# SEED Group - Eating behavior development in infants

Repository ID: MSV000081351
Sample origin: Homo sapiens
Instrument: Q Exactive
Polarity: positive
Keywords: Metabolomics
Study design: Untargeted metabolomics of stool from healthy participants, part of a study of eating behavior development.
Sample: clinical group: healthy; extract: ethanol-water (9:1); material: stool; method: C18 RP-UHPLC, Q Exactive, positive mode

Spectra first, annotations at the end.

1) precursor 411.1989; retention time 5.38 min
m/z = 67.0545; h = 9; label = C5H7+ | m/z = 69.0701; h = 5; label = C5H9+ | m/z = 79.0544; h = 12; label = C6H7+ | m/z = 81.0700; h = 21; label = C6H9+ | m/z = 83.0856; h = 5; label = C6H11+ | m/z = 84.0810; h = 3 | m/z = 85.0649; h = 5; label = C5H9O+ | m/z = 93.0699; h = 34; label = C7H9+ | m/z = 95.0855; h = 10; label = C7H11+ | m/z = 107.0855; h = 34; label = C8H11+ | m/z = 109.1012; h = 5; label = C8H13+ | m/z = 121.1012; h = 19; label = C9H13+ | m/z = 149.0965; h = 3; label = C10H13O+ | m/z = 149.1326; h = 59; label = C11H17+ | m/z = 150.1359; h = 3 | m/z = 151.0754; h = 7; label = C9H11O2+ | m/z = 167.1431; h = 3; label = C11H19O+ | m/z = 175.1115; h = 4; label = C12H15O+ | m/z = 209.1532; h = 4; label = C13H21O2+ | m/z = 231.1356; h = 8; label = C13H20NaO2+ | m/z = 291.1562; h = 25; label = C15H24NaO4+ | m/z = 351.1779; h = 73; label = C17H28NaO6+ (C2H4O2 lost) | m/z = 352.1817; h = 7 | m/z = 411.1986; h = 100; label = precursor
2) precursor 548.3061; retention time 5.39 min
m/z = 67.0546; h = 6; label = C5H7+ | m/z = 69.0702; h = 5; label = C5H9+ | m/z = 79.0544; h = 8; label = C6H7+ | m/z = 81.0700; h = 16; label = C6H9+ | m/z = 85.0649; h = 20; label = C5H9O+ | m/z = 91.0542; h = 9; label = C7H7+ | m/z = 93.0699; h = 13; label = C7H9+ | m/z = 95.0855; h = 15; label = C7H11+ | m/z = 105.0699; h = 13; label = C8H9+ | m/z = 107.0855; h = 12; label = C8H11+ | m/z = 117.0698; h = 14; label = C9H9+ | m/z = 119.0855; h = 15; label = C9H11+ | m/z = 121.1012; h = 10; label = C9H13+ | m/z = 123.0803; h = 6; label = C8H11O+ | m/z = 129.0699; h = 7; label = C10H9+ | m/z = 131.0855; h = 26; label = C10H11+ | m/z = 133.1012; h = 17 | m/z = 143.0856; h = 12; label = C11H11+ | m/z = 145.1011; h = 24; label = C11H13+ | m/z = 147.1169; h = 10; label = C11H15+ | m/z = 149.0961; h = 16; label = C10H13O+ | m/z = 151.0753; h = 10; label = C9H11O2+ | m/z = 157.1012; h = 35; label = C12H13+ | m/z = 159.1168; h = 9; label = C12H15+ | m/z = 161.1325; h = 9; label = C12H17+ | m/z = 171.1168; h = 26; label = C13H15+ | m/z = 173.1325; h = 100; label = C13H17+ | m/z = 175.1117; h = 5; label = C12H15O+ | m/z = 185.1322; h = 7; label = C14H17+ | m/z = 187.1482; h = 7; label = C14H19+ | m/z = 189.1637; h = 6; label = C14H21+ | m/z = 213.1637; h = 54; label = C16H21+ | m/z = 231.1744; h = 73; label = C16H23O+ | m/z = 291.1947; h = 17; label = C18H27O3+ | m/z = 351.2169; h = 13; label = C20H31O5+ | m/z = 411.2377; h = 11; label = C22H35O7+
3) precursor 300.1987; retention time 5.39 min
m/z = 55.0547; h = 9; label = C4H7+ | m/z = 67.0546; h = 17; label = C5H7+ | m/z = 69.0702; h = 19; label = C5H9+ | m/z = 79.0544; h = 31; label = C6H7+ | m/z = 81.0700; h = 36; label = C6H9+ | m/z = 83.0492; h = 8; label = C5H7O+ | m/z = 83.0856; h = 11; label = C6H11+ | m/z = 84.0809; h = 9; label = C5H10N+ | m/z = 84.9598; h = 32 | m/z = 85.1013; h = 7; label = C6H13+ | m/z = 89.0597; h = 30 | m/z = 91.0542; h = 7; label = C7H7+ | m/z = 93.0699; h = 48; label = C7H9+ | m/z = 95.0855; h = 25; label = C7H11+ | m/z = 97.1012; h = 7; label = C7H13+ | m/z = 102.9702; h = 7 | m/z = 107.0855; h = 36; label = C8H11+ | m/z = 109.1012; h = 15; label = C8H13+ | m/z = 119.0854; h = 8; label = C9H11+ | m/z = 121.0648; h = 12; label = C8H9O+ | m/z = 121.1012; h = 31; label = C9H13+ | m/z = 123.1168; h = 14; label = C9H15+ | m/z = 125.0598; h = 8; label = C7H9O2+ | m/z = 131.0853; h = 7; label = C10H11+ | m/z = 133.0859; h = 17 | m/z = 135.0804; h = 13; label = C9H11O+ | m/z = 135.1167; h = 7; label = C10H15+ | m/z = 139.0753; h = 14; label = C8H11O2+ | m/z = 149.0961; h = 9; label = C10H13O+ | m/z = 153.0909; h = 8; label = C9H13O2+ | m/z = 161.1325; h = 15; label = C12H17+ | m/z = 163.1481; h = 100; label = C12H19+ | m/z = 187.1482; h = 14; label = C14H19+ | m/z = 205.1589; h = 10; label = C14H21O+ (C2H9NOS lost) | m/z = 271.1213; h = 11 | m/z = 283.1726; h = 42; label = C16H27O2S+ (NH3 lost)
4) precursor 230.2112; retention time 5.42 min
m/z = 57.0703; h = 13; label = C4H9+ | m/z = 62.0604; h = 12; label = C2H8NO+ | m/z = 71.0858; h = 5; label = C5H11+ | m/z = 72.0446; h = 14; label = C3H6NO+ | m/z = 85.1012; h = 5; label = C6H13+ | m/z = 184.2059; h = 10; label = C12H26N+ (CH2O2 lost) | m/z = 202.2164; h = 100; label = C12H28NO+ (CO lost) | m/z = 203.2200; h = 6 | m/z = 212.2008; h = 37; label = C13H26NO+ (H2O lost) | m/z = 230.2114; h = 71; label = precursor
5) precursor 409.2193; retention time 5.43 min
m/z = 67.0545; h = 4; label = C5H7+ | m/z = 79.0544; h = 3; label = C6H7+ | m/z = 81.0700; h = 11; label = C6H9+ | m/z = 93.0698; h = 8; label = C7H9+ | m/z = 95.0855; h = 13; label = C7H11+ | m/z = 105.0698; h = 4; label = C8H9+ | m/z = 107.0855; h = 10; label = C8H11+ | m/z = 109.1012; h = 8; label = C8H13+ | m/z = 119.0855; h = 6; label = C9H11+ | m/z = 121.1011; h = 6; label = C9H13+ | m/z = 123.1166; h = 3; label = C9H15+ | m/z = 125.0961; h = 3; label = C8H13O+ | m/z = 133.1011; h = 11 | m/z = 135.1167; h = 3; label = C10H15+ | m/z = 147.1168; h = 7; label = C11H15+ | m/z = 149.0961; h = 7; label = C10H13O+ | m/z = 149.1325; h = 15; label = C11H17+ | m/z = 150.1360; h = 3 | m/z = 151.0753; h = 4; label = C9H11O2+ | m/z = 161.1325; h = 4; label = C12H17+ | m/z = 175.1115; h = 4; label = C12H15O+ | m/z = 177.0911; h = 3; label = C11H13O2+ | m/z = 189.1275; h = 8; label = C13H17O+ | m/z = 189.1637; h = 18; label = C14H21+ | m/z = 191.1066; h = 5; label = C12H15O2+ | m/z = 229.1566; h = 6; label = C14H22NaO+ | m/z = 271.1212; h = 4 | m/z = 289.1768; h = 30; label = C16H26NaO3+ | m/z = 349.1987; h = 62; label = C18H30NaO5+ (C2H4O2 lost) | m/z = 350.2020; h = 6 | m/z = 373.2343; h = 3 | m/z = 409.2197; h = 100; label = precursor
6) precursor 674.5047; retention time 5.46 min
m/z = 57.0340; h = 8; label = C3H5O+ | m/z = 59.0496; h = 100; label = C3H7O+ | m/z = 115.0754; h = 5; label = C6H11O2+ | m/z = 117.0910; h = 37; label = C6H13O2+ | m/z = 175.1329; h = 13; label = C9H19O3+
7) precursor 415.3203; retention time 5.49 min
m/z = 67.0546; h = 5; label = C5H7+ | m/z = 69.0702; h = 16; label = C5H9+ | m/z = 81.0700; h = 22; label = C6H9+ | m/z = 83.0856; h = 9; label = C6H11+ | m/z = 89.0597; h = 19 | m/z = 93.0699; h = 7; label = C7H9+ | m/z = 95.0855; h = 23; label = C7H11+ | m/z = 97.1012; h = 5; label = C7H13+ | m/z = 105.0697; h = 4; label = C8H9+ | m/z = 107.0856; h = 9; label = C8H11+ | m/z = 109.1012; h = 17; label = C8H13+ | m/z = 119.0855; h = 81; label = C9H11+ | m/z = 120.0888; h = 5 | m/z = 121.1011; h = 8; label = C9H13+ | m/z = 123.1168; h = 12; label = C9H15+ | m/z = 133.0860; h = 11 | m/z = 133.1008; h = 5 | m/z = 135.0805; h = 7; label = C9H11O+ | m/z = 135.1169; h = 7; label = C10H15+ | m/z = 137.0598; h = 100; label = C8H9O2+ | m/z = 137.1325; h = 6; label = C10H17+ | m/z = 149.1326; h = 7; label = C11H17+ | m/z = 151.0754; h = 5; label = C9H11O2+ | m/z = 163.0754; h = 14; label = C10H11O2+ | m/z = 175.1482; h = 6; label = C13H19+ | m/z = 177.0910; h = 42; label = C11H13O2+ | m/z = 189.0912; h = 5; label = C12H13O2+ | m/z = 191.1067; h = 18; label = C12H15O2+ | m/z = 203.1067; h = 6; label = C13H15O2+ | m/z = 207.1017; h = 6; label = C12H15O3+ | m/z = 217.1227; h = 4; label = C14H17O2+ | m/z = 397.3102; h = 6; label = C27H41O2+ (H2O lost)
8) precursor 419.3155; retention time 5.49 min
m/z = 81.0700; h = 10; label = C6H9+ | m/z = 93.0698; h = 7; label = C7H9+ | m/z = 95.0855; h = 6; label = C7H11+ | m/z = 105.0699; h = 9; label = C8H9+ | m/z = 107.0854; h = 5; label = C8H11+ | m/z = 109.1012; h = 4; label = C8H13+ | m/z = 119.0855; h = 8; label = C9H11+ | m/z = 121.1011; h = 6; label = C9H13+ | m/z = 133.1011; h = 5 | m/z = 149.0961; h = 100; label = C10H13O+ | m/z = 149.1322; h = 5; label = C11H17+ | m/z = 150.0995; h = 4 | m/z = 151.0752; h = 6; label = C9H11O2+ | m/z = 161.1325; h = 19; label = C12H17+ | m/z = 162.1359; h = 7 | m/z = 175.1117; h = 11; label = C12H15O+ | m/z = 189.1273; h = 66; label = C13H17O+ | m/z = 191.1066; h = 12; label = C12H15O2+ | m/z = 203.1430; h = 11; label = C14H19O+ | m/z = 401.3059; h = 5; label = C26H41O3+ (H2O lost)
9) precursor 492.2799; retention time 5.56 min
m/z = 67.0545; h = 8; label = C5H7+ | m/z = 69.0701; h = 4; label = C5H9+ | m/z = 79.0543; h = 9; label = C6H7+ | m/z = 81.0700; h = 22; label = C6H9+ | m/z = 91.0542; h = 21; label = C7H7+ | m/z = 93.0699; h = 20; label = C7H9+ | m/z = 95.0855; h = 23; label = C7H11+ | m/z = 105.0699; h = 25; label = C8H9+ | m/z = 107.0855; h = 15; label = C8H11+ | m/z = 109.1011; h = 9; label = C8H13+ | m/z = 119.0855; h = 47; label = C9H11+ | m/z = 121.1011; h = 12; label = C9H13+ | m/z = 133.1011; h = 41 | m/z = 147.1168; h = 27; label = C11H15+ | m/z = 165.0911; h = 7; label = C10H13O2+ | m/z = 175.1481; h = 100; label = C13H19+ | m/z = 176.1514; h = 7 | m/z = 205.1223; h = 9; label = C13H17O2+ | m/z = 235.1692; h = 20; label = C15H23O2+ | m/z = 295.1897; h = 12; label = C17H27O4+ | m/z = 355.2113; h = 8; label = C19H31O6+
10) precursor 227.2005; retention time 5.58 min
m/z = 55.0547; h = 32; label = C4H7+ | m/z = 57.0339; h = 4; label = C3H5O+ | m/z = 57.0703; h = 53; label = C4H9+ | m/z = 67.0545; h = 21; label = C5H7+ | m/z = 69.0702; h = 100; label = C5H9+ | m/z = 71.0494; h = 5; label = C4H7O+ | m/z = 71.0858; h = 36; label = C5H11+ | m/z = 73.0650; h = 5; label = C4H9O+ | m/z = 79.0543; h = 13; label = C6H7+ | m/z = 81.0700; h = 43; label = C6H9+ | m/z = 83.0492; h = 6; label = C5H7O+ | m/z = 83.0856; h = 61; label = C6H11+ | m/z = 85.0648; h = 7; label = C5H9O+ | m/z = 85.1012; h = 19; label = C6H13+ | m/z = 93.0699; h = 35; label = C7H9+ | m/z = 95.0855; h = 53; label = C7H11+ | m/z = 97.0648; h = 28; label = C6H9O+ | m/z = 97.1011; h = 51; label = C7H13+ | m/z = 99.0804; h = 6; label = C6H11O+ | m/z = 101.0597; h = 4; label = C5H9O2+ | m/z = 107.0855; h = 36; label = C8H11+ | m/z = 109.1012; h = 39; label = C8H13+ | m/z = 111.0804; h = 21; label = C7H11O+ | m/z = 111.1168; h = 21; label = C8H15+ | m/z = 115.0753; h = 7; label = C6H11O2+ | m/z = 121.1011; h = 50; label = C9H13+ | m/z = 123.1167; h = 10; label = C9H15+ | m/z = 125.0960; h = 20; label = C8H13O+ | m/z = 135.1167; h = 62 | m/z = 139.1117; h = 20; label = C9H15O+ (C5H12O lost) | m/z = 149.1324; h = 25; label = C11H17+ (C3H10O2 lost) | m/z = 153.1274; h = 14; label = C10H17O+ (C4H10O lost) | m/z = 167.1429; h = 4; label = C11H19O+ (C3H8O lost) | m/z = 191.1793; h = 56; label = C14H23+ (2 H2O lost) | m/z = 192.1830; h = 4 | m/z = 209.1899; h = 19; label = C14H25O+ (H2O lost)
11) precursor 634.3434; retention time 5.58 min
m/z = 67.0545; h = 10; label = C5H7+ | m/z = 79.0544; h = 10; label = C6H7+ | m/z = 81.0700; h = 15; label = C6H9+ | m/z = 85.0649; h = 18; label = C5H9O+ | m/z = 89.0597; h = 9; label = C4H9O2+ | m/z = 91.0542; h = 12; label = C7H7+ | m/z = 93.0699; h = 17; label = C7H9+ | m/z = 95.0855; h = 20; label = C7H11+ | m/z = 105.0700; h = 15; label = C8H9+ | m/z = 107.0855; h = 14; label = C8H11+ | m/z = 117.0699; h = 12; label = C9H9+ | m/z = 119.0854; h = 13; label = C9H11+ | m/z = 121.1012; h = 9; label = C9H13+ | m/z = 129.0698; h = 15; label = C10H9+ | m/z = 131.0855; h = 20; label = C10H11+ | m/z = 133.1010; h = 16 | m/z = 141.0699; h = 6; label = C11H9+ | m/z = 143.0856; h = 18; label = C11H11+ | m/z = 145.1012; h = 27; label = C11H13+ | m/z = 147.1169; h = 8; label = C11H15+ | m/z = 149.0961; h = 7; label = C10H13O+ | m/z = 155.0856; h = 9; label = C12H11+ | m/z = 157.1012; h = 24; label = C12H13+ | m/z = 159.1169; h = 16; label = C12H15+ | m/z = 169.1012; h = 11; label = C13H13+ | m/z = 171.1169; h = 14; label = C13H15+ | m/z = 173.1322; h = 8; label = C13H17+ | m/z = 183.1168; h = 33; label = C14H15+ | m/z = 185.1324; h = 6; label = C14H17+ | m/z = 197.1325; h = 17; label = C15H17+ | m/z = 199.1480; h = 71; label = C15H19+ | m/z = 239.1795; h = 34; label = C18H23+ | m/z = 257.1897; h = 100; label = C18H25O+ | m/z = 258.1928; h = 7 | m/z = 317.2105; h = 15; label = C20H29O3+ | m/z = 339.2893; h = 7; label = C21H39O3+
12) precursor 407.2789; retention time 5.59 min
m/z = 69.0701; h = 8; label = C5H9+ | m/z = 79.0543; h = 7; label = C6H7+ | m/z = 81.0700; h = 13; label = C6H9+ | m/z = 83.0857; h = 5; label = C6H11+ | m/z = 93.0698; h = 17; label = C7H9+ | m/z = 95.0855; h = 12; label = C7H11+ | m/z = 107.0855; h = 19; label = C8H11+ | m/z = 109.1012; h = 8; label = C8H13+ | m/z = 121.1012; h = 10; label = C9H13+ | m/z = 137.0597; h = 86; label = C8H9O2+ | m/z = 149.1325; h = 38; label = C11H17+ | m/z = 150.1358; h = 9 | m/z = 151.0753; h = 10; label = C9H11O2+ | m/z = 163.0753; h = 36; label = C10H11O2+ | m/z = 167.1430; h = 12; label = C11H19O+ | m/z = 177.0910; h = 100; label = C11H13O2+ | m/z = 178.0945; h = 5 | m/z = 189.0910; h = 5; label = C12H13O2+ | m/z = 191.1066; h = 55; label = C12H15O2+ | m/z = 300.2890; h = 8 | m/z = 371.2581; h = 8; label = C24H35O3+ (2 H2O lost)

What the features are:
1 (411.1989): Ion C19H32NaO8+, likely [M+Na]+ of C19H32O8; structure open. Likely class: Carboxylic acids and derivatives.
2 (548.3061): Ion C26H46NO11+, likely [M+NH4]+ of C26H42O11; structure open. (p = 0.95)
3 (300.1987): Ion formula C16H30NO2S+; adduct and structure open. (p = 0.93)
4 (230.2112): Ion C13H28NO2+, likely [M+H]+ of C13H27NO2; structure open.
5 (409.2193): Ion C20H34NaO7+, likely [M+Na]+ of C20H34O7; structure open. (p = 0.97)
6 (674.5047): PPG (11), CC(O)COC(C)COC(C)COC(C)COC(C)COC(C)COC(C)COC(C)COC(C)COC(C)COC(C)CO; C33H68O12, [M+NH4]+. No standard was run. Likely class: Organooxygen compounds.
Candidates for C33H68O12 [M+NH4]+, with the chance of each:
  PPG (11), CC(O)COC(C)COC(C)COC(C)COC(C)COC(C)COC(C)COC(C)COC(C)COC(C)COC(C)CO, p=0.94
  none of these, p=0.06
7 (415.3203): Ion formula C27H43O3+; adduct and structure open. Likely class: Prenol lipids. (p = 0.99).
Candidates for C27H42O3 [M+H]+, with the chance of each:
  CC(C)=CCCC(C)=CCCC(C)=CCCC(C)(O)CCc1cc(O)cc(C)c1O, p=0.23
  CC(C)=CCCC(C)=CCCC(C)=CCCC(C)(O)CCc1ccc(C)c(O)c1O, p=0.04
  none of these, p=0.73
8 (419.3155): Ion formula C26H43O4+; adduct and structure open. (p = 0.99)
9 (492.2799): Ion C23H42NO10+, likely [M+NH4]+ of C23H38O10; structure open. (p = 0.97)
10 (227.2005): Ion formula C14H27O2+; adduct and structure open. (p = 1.00)
11 (634.3434): Ion C30H52NO13+, likely [M+NH4]+ of C30H48O13; structure open.
12 (407.2789): Ion formula C24H39O5+; adduct and structure open. (p = 0.98)
